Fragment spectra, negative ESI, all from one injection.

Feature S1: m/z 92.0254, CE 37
65.014	100	C3HN2- loss of HCN
92.025	25	precursor
Annotation?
Likely formula C4H3N3 ([M-H]-, ion C4H2N3-). Class: Organonitrogen compounds. (p = 0.99). It comes off at 1787 s.
Structure candidates for C4H3N3 [M-H]-, most likely first: 2-(aminomethylidene)propanedinitrile, N#CC(C#N)=CN 0.29; 2-aminobut-2-enedinitrile, N#CC=C(N)C#N 0.05; 1H-pyrazole-4-carbonitrile, N#Cc1cn[nH]c1 0.04; none of these 0.62

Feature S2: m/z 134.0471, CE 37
134.047	100	precursor
107.036	33	C4H3N4- loss of HCN
92.025	5	C4H2N3- loss of CH2N2
What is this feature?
Ion formula C5H4N5-; adduct and structure open. (p = 1.00). It comes off at 1783 s.

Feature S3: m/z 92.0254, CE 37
65.014	100	C3HN2- loss of HCN
92.025	21	precursor
Which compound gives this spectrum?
Likely formula C4H3N3 ([M-H]-, ion C4H2N3-). Class: Organonitrogen compounds. (p = 0.99). It comes off at 1762 s.
Structure candidates for C4H3N3 [M-H]-, most likely first: 2-(aminomethylidene)propanedinitrile, N#CC(C#N)=CN 0.29; 2-aminobut-2-enedinitrile, N#CC=C(N)C#N 0.05; 1H-pyrazole-4-carbonitrile, N#Cc1cn[nH]c1 0.04; none of these 0.62

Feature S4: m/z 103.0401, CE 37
59.014	100	C2H3O2- loss of C2H4O
103.040	12	precursor
57.034	10	C3H5O- loss of CH2O2
82.035	7
What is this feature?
Ion formula C4H7O3-; adduct and structure open. (p = 1.00). It comes off at 1794 s.

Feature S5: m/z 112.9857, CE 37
68.996	100	CF3- loss of CO2
84.991	8	CF3O- loss of CO
80.906	7
104.130	6
Which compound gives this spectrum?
Likely formula C2HF3O2 ([M-H]-, ion C2F3O2-). Class: Carboxylic acids and derivatives. (p = 0.98). It comes off at 1761 s.
Structure candidates for C2HF3O2 [M-H]-, most likely first: Trifluoroacetic acid, O=C(O)C(F)(F)F 0.30; 2,2-difluoro-2-hydroxyacetyl fluoride, O=C(F)C(O)(F)F 0.09; none of these 0.61

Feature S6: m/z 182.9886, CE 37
112.986	100	C2F3O2- loss of CHF3
68.996	79	CF3- loss of C2HF3O2
154.951	3
Identity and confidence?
Ion formula C3HF6O2-; adduct and structure open. (p = 0.96). It comes off at 1777 s.

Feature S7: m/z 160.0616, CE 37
59.014	100	C2H3O2- loss of C4H7NO2
70.970	51
61.988	19
131.985	18
74.025	17	C2H4NO2- loss of C4H6O2
Identity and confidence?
Ion formula C6H10NO4-; adduct and structure open. (p = 0.98). It comes off at 1779 s.

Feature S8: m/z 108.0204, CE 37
90.009	100	C4N3- loss of H2O
66.035	20
108.020	19	precursor
Identity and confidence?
Likely formula C4H3N3O ([M-H]-, ion C4H2N3O-). (p = 0.98). It comes off at 1782 s.
Structure candidates for C4H3N3O [M-H]-, most likely first: 2-[amino(hydroxy)methylidene]propanedinitrile, N#CC(C#N)=C(N)O 0.20; N#CCC(C#N)=NO (in silico) 0.11; 2-[(hydroxyamino)methylidene]propanedinitrile, N#CC(C#N)=CNO 0.07; none of these 0.62

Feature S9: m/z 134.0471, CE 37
134.047	100	precursor
107.036	34	C4H3N4- loss of HCN
92.026	12	C4H2N3- loss of CH2N2
107.942	2
112.008	2
Identity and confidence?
Ion formula C5H4N5-; adduct and structure open. (p = 1.00). It comes off at 1757 s.

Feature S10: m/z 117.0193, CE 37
117.021	100	precursor
73.030	81	C3H5O2- loss of CO2
90.010	13
52.927	6
Identity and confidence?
Likely formula C4H6O4 ([M-H]-, ion C4H5O4-). (p = 0.97). It comes off at 1766 s.
Structure candidates for C4H6O4 [M-H]-, most likely first: Succinic acid, O=C(O)CCC(=O)O 0.35; CC(O)C(=O)C(=O)O 0.07; Methylmalonic acid, CC(C(=O)O)C(=O)O 0.06; none of these 0.52

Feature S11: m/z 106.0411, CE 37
106.041	100	precursor
65.015	22	C3HN2- loss of C2H3N
79.030	7	C4H3N2- loss of HCN
58.892	5
What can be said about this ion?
Likely formula C5H5N3 ([M-H]-, ion C5H4N3-). (p = 0.94). It comes off at 1769 s.
Structure candidates for C5H5N3 [M-H]-, most likely first: 5H-imidazo[1,2-b]pyrazole, c1cn2[nH]ccc2n1 0.15; none of these 0.85

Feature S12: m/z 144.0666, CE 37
58.030	100	C2H4NO- loss of C4H6O2
102.056	32	C4H8NO2- loss of C2H2O
117.021	14
122.075	14
140.945	13
65.095	12
What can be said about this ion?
Likely formula C6H11NO3 ([M-H]-, ion C6H10NO3-). Class: Carboxylic acids and derivatives. (p = 0.98). It comes off at 1792 s.
Structure candidates for C6H11NO3 [M-H]-, most likely first: 4-acetamidobutanoate, CC(=O)NCCCC(=O)O 0.30; 3-acetamidobutanoic acid, CC(=O)NC(C)CC(=O)O 0.12; 2-acetamidobutanoic acid, CCC(NC(C)=O)C(=O)O 0.06; none of these 0.52

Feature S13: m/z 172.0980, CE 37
85.030	100	C4H5O2- loss of C4H9NO
172.098	94	precursor
84.082	20	C5H10N- loss of C3H4O3
72.039	16
57.034	12	C3H5O- loss of C5H9NO2
86.061	11	C4H8NO- loss of C4H6O2
93.052	9
Identity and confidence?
Likely formula C8H15NO3 ([M-H]-, ion C8H14NO3-). (p = 0.98). It comes off at 1775 s.
Structure candidates for C8H15NO3 [M-H]-, most likely first: CC(C)(C(=O)O)N1CCOCC1 0.32; none of these 0.68

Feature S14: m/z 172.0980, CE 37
102.056	100	C4H8NO2- loss of C4H6O
75.009	4	C2H3O3- loss of C6H11N
Identity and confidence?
Likely formula C8H15NO3 ([M-H]-, ion C8H14NO3-). Class: Carboxylic acids and derivatives. (p = 0.98). It comes off at 1772 s.

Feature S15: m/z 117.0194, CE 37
117.021	100	precursor
73.030	79	C3H5O2- loss of CO2
90.010	12
65.015	6
Annotation?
Likely formula C4H6O4 ([M-H]-, ion C4H5O4-). (p = 0.95). It comes off at 1787 s.
Structure candidates for C4H6O4 [M-H]-, most likely first: Succinic acid, O=C(O)CCC(=O)O 0.08; CC(O)C(=O)C(=O)O 0.07; 2-(2-hydroxyoxiran-2-yl)acetic acid, O=C(O)CC1(O)CO1 0.06; Methylmalonic acid, CC(C(=O)O)C(=O)O 0.04; 3-methoxyoxirane-2-carboxylic acid, COC1OC1C(=O)O 0.03; none of these 0.72

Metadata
Sample origin: Mus musculus
Instrument: Thermo Q Exactive Plus Orbitrap
Study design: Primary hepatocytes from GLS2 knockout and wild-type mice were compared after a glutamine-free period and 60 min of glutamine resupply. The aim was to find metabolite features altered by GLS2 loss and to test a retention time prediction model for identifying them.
Sample metadata: time: 60 min after glutamine; genotype: GLS2 knockout; treatment: 5 mM glutamine resupply after glutamine-free medium; material: primary hepatocytes; chromatography: Other; HILICpak VT50 2D column (150 mm x 2.0 mm, 5 µm particle size, Shodex, Japan)
Dataset: GLS2KO vs WT mouse hepatocytes
Accession: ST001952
